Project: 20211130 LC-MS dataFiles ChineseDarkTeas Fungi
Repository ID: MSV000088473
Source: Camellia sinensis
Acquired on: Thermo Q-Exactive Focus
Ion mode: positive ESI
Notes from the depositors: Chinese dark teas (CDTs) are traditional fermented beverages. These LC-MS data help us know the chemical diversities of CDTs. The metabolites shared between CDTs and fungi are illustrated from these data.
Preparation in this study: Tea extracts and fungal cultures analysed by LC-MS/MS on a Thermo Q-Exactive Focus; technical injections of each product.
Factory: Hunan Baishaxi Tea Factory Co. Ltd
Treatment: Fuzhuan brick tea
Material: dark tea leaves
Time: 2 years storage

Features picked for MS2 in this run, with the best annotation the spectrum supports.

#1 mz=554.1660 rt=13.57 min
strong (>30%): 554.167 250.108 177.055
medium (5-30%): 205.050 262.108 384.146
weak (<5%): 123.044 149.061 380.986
Formula C28H27NO11, ion [M+H]+. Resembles Purines I-IV gallate (CCN1C(=O)CCC1c1c(O)cc(O)c2c1OC(c1ccc(O)c(O)c1)C(OC(=O)c1cc(O)c(O)c(O)c1)C2) but not peak for peak; possibly an isomer.
Fragment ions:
554.167 precursor
262.108 C14H16NO4+
250.108 C13H16NO4+
205.050 C11H9O4+
177.055 C10H9O3+
123.044 C7H7O2+

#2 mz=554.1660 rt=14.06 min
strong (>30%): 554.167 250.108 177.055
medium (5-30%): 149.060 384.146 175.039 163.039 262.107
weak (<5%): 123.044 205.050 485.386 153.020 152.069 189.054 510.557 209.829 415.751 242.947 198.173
Level 3: C28H27NO11 | [M+H]+ | Purines I-IV gallate or isomer | CCN1C(=O)CCC1c1c(O)cc(O)c2c1OC(c1ccc(O)c(O)c1)C(OC(=O)c1cc(O)c(O)c(O)c1)C2.
Fragment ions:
554.167 precursor
384.146 C21H22NO6+
262.107 C14H16NO4+
250.108 C13H16NO4+
205.050 C11H9O4+
177.055 C10H9O3+
123.044 C7H7O2+

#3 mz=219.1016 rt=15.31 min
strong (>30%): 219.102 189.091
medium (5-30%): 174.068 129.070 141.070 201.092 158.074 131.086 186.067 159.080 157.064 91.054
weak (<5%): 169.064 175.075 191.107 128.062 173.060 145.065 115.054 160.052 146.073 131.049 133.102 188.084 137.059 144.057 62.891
Composition C13H15O3+; not identified further. Estimated probability 1.00.
Fragment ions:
219.102 precursor
201.092 C13H13O2+ loss of H2O
191.107 C12H15O2+ loss of CO
189.091 C12H13O2+ loss of CH2O
186.067 C12H10O2+•
175.075 C11H11O2+ loss of C2H4O
174.068 C11H10O2+•
173.060 C11H9O2+ loss of C2H6O
169.064 C12H9O+ loss of CH6O2
159.080 C11H11O+ loss of C2H4O2
158.074 C11H10O+•
157.064 C11H9O+ loss of C2H6O2
145.065 C10H9O+ loss of C3H6O2
141.070 C11H9+ loss of C2H6O3
133.102 C10H13+ loss of C3H2O3
131.086 C10H11+ loss of C3H4O3
131.049 C9H7O+ loss of C4H8O2
129.070 C10H9+ loss of C3H6O3
115.054 C9H7+
91.054 C7H7+

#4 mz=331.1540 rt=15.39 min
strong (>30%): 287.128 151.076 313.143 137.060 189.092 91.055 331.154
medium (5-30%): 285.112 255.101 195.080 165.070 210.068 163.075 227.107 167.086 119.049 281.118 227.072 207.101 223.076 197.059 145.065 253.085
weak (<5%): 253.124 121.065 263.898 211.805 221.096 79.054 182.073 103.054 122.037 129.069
Composition C19H23O5+; not identified further. Estimated probability 1.00.
Fragment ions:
331.154 precursor
313.143 C19H21O4+ loss of H2O
287.128 C17H19O4+ loss of C2H4O
281.118 C18H17O3+ loss of CH6O2
255.101 C16H15O3+ loss of C3H8O2
253.124 C17H17O2+ loss of C2H6O3
253.085 C16H13O3+ loss of C3H10O2
227.107 C15H15O2+
221.096 C16H13O+
210.068 C14H10O2+•
207.101 C12H15O3+
197.059 C13H9O2+
195.080 C14H11O+
189.092 C12H13O2+
167.086 C13H11+
165.070 C13H9+
163.075 C10H11O2+
151.076 C9H11O2+
145.065 C10H9O+
137.060 C8H9O2+
121.065 C8H9O+
119.049 C8H7O+
91.055 C7H7+
79.054 C6H7+

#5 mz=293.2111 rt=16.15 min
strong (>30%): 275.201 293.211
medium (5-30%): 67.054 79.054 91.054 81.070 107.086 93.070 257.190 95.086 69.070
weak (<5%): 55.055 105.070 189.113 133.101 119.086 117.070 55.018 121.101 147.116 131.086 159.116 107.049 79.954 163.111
Composition C18H29O3+; not identified further. Likely class: Fatty Acyls. Estimated probability 1.00.
Fragment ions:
293.211 precursor
275.201 C18H27O2+ loss of H2O
257.190 C18H25O+ loss of 2 H2O
133.101 C10H13+
119.086 C9H11+
107.086 C8H11+
105.070 C8H9+
95.086 C7H11+
93.070 C7H9+
91.054 C7H7+
81.070 C6H9+
79.054 C6H7+
69.070 C5H9+
67.054 C5H7+
55.055 C4H7+

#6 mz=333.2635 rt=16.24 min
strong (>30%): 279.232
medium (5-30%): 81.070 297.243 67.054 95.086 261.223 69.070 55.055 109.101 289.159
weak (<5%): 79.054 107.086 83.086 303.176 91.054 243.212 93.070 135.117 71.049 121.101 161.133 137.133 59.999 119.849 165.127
C18H37O5+; most likely C18H36O5 as [M+H]+. No structure assigned. Likely class: Fatty Acyls. Estimated probability 0.98.
Fragment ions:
297.243 C18H33O3+ loss of 2 H2O
279.232 C18H31O2+ loss of 3 H2O
109.101 C8H13+
95.086 C7H11+
81.070 C6H9+
79.054 C6H7+
69.070 C5H9+
67.054 C5H7+
55.055 C4H7+

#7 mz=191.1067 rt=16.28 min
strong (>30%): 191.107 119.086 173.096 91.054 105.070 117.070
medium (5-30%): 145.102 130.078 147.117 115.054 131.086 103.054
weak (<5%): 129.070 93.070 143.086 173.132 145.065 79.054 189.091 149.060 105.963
C12H15O2+; most likely C12H14O2 as [M+H]+. No structure assigned. Estimated probability 0.85.
Fragment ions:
191.107 precursor
173.096 C12H13O+ loss of H2O
147.117 C11H15+ loss of CO2
145.102 C11H13+ loss of CH2O2
131.086 C10H11+ loss of C2H4O2
130.078 C10H10+•
129.070 C10H9+ loss of C2H6O2
119.086 C9H11+ loss of C3H4O2
117.070 C9H9+ loss of C3H6O2
115.054 C9H7+ loss of C3H8O2
105.070 C8H9+ loss of C4H6O2
103.054 C8H7+ loss of C4H8O2
91.054 C7H7+

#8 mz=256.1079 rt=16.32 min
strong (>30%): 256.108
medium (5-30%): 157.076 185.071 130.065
C14H14N3O2+; most likely C14H13N3O2 as [M+H]+. No structure assigned. Estimated probability 0.94.
Fragment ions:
256.108 precursor
185.071 C11H9N2O+ loss of C3H5NO
157.076 C10H9N2+ loss of C4H5NO2
130.065 C9H8N+
Candidates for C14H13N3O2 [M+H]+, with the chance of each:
CC(N)C(=O)Nc1cccc(C#Cc2ccoc2)n1, p=0.22
4-morpholin-4-yl-[1]benzofuro[3,2-d]pyrimidine, c1ccc2c(c1)oc1c(N3CCOCC3)ncnc12, p=0.04
CCn1c(O)c(C=C2C=Nc3ccccc32)[nH]c1=O, p=0.03
something else, p=0.71

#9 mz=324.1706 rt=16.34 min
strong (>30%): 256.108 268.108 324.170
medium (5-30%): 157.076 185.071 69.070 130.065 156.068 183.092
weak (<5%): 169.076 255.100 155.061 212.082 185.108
Level 2: neoechinulin A | C19H21N3O2 | [M+H]+ | C=CC(C)(C)c1[nH]c2ccccc2c1C=C1NC(=O)C(C)NC1=O Alternative with the same formula: C=CC(C)(C)c1[nH]c2ccccc2c1Cc1[nH]c(=O)c(C)nc1O. Compound class: Organic acids and derivatives / Carboxylic acids and derivatives.
Fragment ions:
324.170 precursor
268.108 C15H14N3O2+ loss of C4H8
256.108 C14H14N3O2+ loss of C5H8
185.108 C12H13N2+
185.071 C11H9N2O+
183.092 C12H11N2+
169.076 C11H9N2+
157.076 C10H9N2+
130.065 C9H8N+
69.070 C5H9+

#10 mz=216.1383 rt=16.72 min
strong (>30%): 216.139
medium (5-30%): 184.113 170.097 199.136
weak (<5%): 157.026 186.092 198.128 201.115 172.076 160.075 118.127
C14H18NO+; most likely C14H17NO as [M+H]+. No structure assigned. Likely class: Quinolines and derivatives. Estimated probability 0.87.
Fragment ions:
216.139 precursor
199.136 C14H17N+•
198.128 C14H16N+ loss of H2O
186.092 C12H12NO+ loss of C2H6
184.113 C13H14N+ loss of CH4O
170.097 C12H12N+ loss of C2H6O

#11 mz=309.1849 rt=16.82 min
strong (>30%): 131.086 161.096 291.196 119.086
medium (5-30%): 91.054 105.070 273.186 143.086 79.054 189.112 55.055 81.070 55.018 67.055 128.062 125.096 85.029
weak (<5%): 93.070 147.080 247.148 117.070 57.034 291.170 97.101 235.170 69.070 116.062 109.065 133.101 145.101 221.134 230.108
Composition C21H25O2+; not identified further. Estimated probability 0.98.
Fragment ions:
247.148 C19H19+ loss of C2H6O2
161.096 C11H13O+
147.080 C10H11O+
143.086 C11H11+
131.086 C10H11+
125.096 C8H13O+
119.086 C9H11+
105.070 C8H9+
93.070 C7H9+
91.054 C7H7+
85.029 C4H5O2+
81.070 C6H9+
79.054 C6H7+
67.055 C5H7+
55.055 C4H7+
55.018 C3H3O+

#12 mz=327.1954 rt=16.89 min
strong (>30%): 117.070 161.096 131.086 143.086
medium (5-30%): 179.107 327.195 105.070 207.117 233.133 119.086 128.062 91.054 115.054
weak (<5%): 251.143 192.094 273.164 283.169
Composition C21H27O3+; not identified further. Likely class: Benzene and substituted derivatives. Estimated probability 1.00.
Fragment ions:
327.195 precursor
251.143 C18H19O+ loss of C3H8O2
233.133 C18H17+ loss of C3H10O3
207.117 C16H15+
179.107 C11H15O2+
161.096 C11H13O+
143.086 C11H11+
131.086 C10H11+
128.062 C10H8+•
119.086 C9H11+
117.070 C9H9+
115.054 C9H7+
105.070 C8H9+
91.054 C7H7+

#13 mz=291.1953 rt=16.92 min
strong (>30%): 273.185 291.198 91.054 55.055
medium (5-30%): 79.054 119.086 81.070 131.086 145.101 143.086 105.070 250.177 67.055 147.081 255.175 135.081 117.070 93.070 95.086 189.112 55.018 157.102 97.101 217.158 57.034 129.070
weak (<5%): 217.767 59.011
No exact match. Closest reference: Prostaglandin A1, CCCCCC(O)C=CC1C=CC(=O)C1CCCCCCC(=O)O ([M+H-H2O]+ 319.2268), shifted by -28.0313 (-C2H4). Ion formula C18H27O3+. The link is tentative.
Fragment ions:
291.198 precursor
273.185 C18H25O2+ loss of H2O
255.175 C18H23O+ loss of 2 H2O
157.102 C12H13+
147.081 C10H11O+
145.101 C11H13+
143.086 C11H11+
135.081 C9H11O+
131.086 C10H11+
129.070 C10H9+
119.086 C9H11+
117.070 C9H9+
105.070 C8H9+
95.086 C7H11+
93.070 C7H9+
91.054 C7H7+
81.070 C6H9+
79.054 C6H7+
67.055 C5H7+
55.055 C4H7+
55.018 C3H3O+

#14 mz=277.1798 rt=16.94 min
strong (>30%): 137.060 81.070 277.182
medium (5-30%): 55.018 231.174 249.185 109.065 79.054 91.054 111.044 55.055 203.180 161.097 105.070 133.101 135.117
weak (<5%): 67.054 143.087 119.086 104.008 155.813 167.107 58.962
Composition C17H25O3+; not identified further. Estimated probability 1.00.
Fragment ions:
277.182 precursor
249.185 C16H25O2+ loss of CO
231.174 C16H23O+ loss of CH2O2
203.180 C15H23+ loss of C2H2O3
161.097 C11H13O+
143.087 C11H11+
137.060 C8H9O2+
135.117 C10H15+
133.101 C10H13+
119.086 C9H11+
111.044 C6H7O2+
109.065 C7H9O+
105.070 C8H9+
91.054 C7H7+
81.070 C6H9+
79.054 C6H7+
67.054 C5H7+
55.055 C4H7+
55.018 C3H3O+

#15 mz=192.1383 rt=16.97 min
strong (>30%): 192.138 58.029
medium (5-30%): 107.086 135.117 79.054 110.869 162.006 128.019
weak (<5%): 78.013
C12H18NO+; most likely C12H17NO as [M+H]+. No structure assigned. Likely class: Benzene and substituted derivatives. Estimated probability 0.92.
Fragment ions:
192.138 precursor
135.117 C10H15+ loss of C2H3NO
107.086 C8H11+ loss of C4H7NO
79.054 C6H7+
58.029 C2H4NO+
Candidates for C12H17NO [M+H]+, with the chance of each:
3,4-diethyl-N-methylbenzamide, CCc1ccc(C(=O)NC)cc1CC, p=0.08
3,5-diethyl-N-methylbenzamide, CCc1cc(CC)cc(C(=O)NC)c1, p=0.06
something else, p=0.86

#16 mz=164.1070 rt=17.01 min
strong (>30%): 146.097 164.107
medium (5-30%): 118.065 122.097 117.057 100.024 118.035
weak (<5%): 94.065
C10H14NO+; most likely C10H13NO as [M+H]+. No structure assigned. Estimated probability 0.98.
Fragment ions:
164.107 precursor
146.097 C10H12N+ loss of H2O
122.097 C8H12N+ loss of C2H2O
118.065 C8H8N+ loss of C2H6O
117.057 C8H7N+•

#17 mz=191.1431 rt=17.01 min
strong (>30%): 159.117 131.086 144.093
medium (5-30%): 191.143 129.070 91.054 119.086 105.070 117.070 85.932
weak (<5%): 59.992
Composition C13H19O+; not identified further. Likely class: Benzene and substituted derivatives. Estimated probability 1.00.
Fragment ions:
191.143 precursor
159.117 C12H15+ loss of CH4O
144.093 C11H12+•
131.086 C10H11+ loss of C3H8O
129.070 C10H9+ loss of C3H10O
119.086 C9H11+ loss of C4H8O
117.070 C9H9+ loss of C4H10O
105.070 C8H9+ loss of C5H10O
91.054 C7H7+

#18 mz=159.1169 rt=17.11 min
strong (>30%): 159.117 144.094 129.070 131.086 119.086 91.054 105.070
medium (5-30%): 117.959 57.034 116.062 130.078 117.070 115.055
Composition C12H15+; not identified further. Estimated probability 1.00.
Fragment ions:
159.117 precursor
144.094 C11H12+•
131.086 C10H11+ loss of C2H4
129.070 C10H9+ loss of C2H6
119.086 C9H11+ loss of C3H4
117.070 C9H9+ loss of C3H6
115.055 C9H7+ loss of C3H8
105.070 C8H9+ loss of C4H6
91.054 C7H7+ loss of C5H8
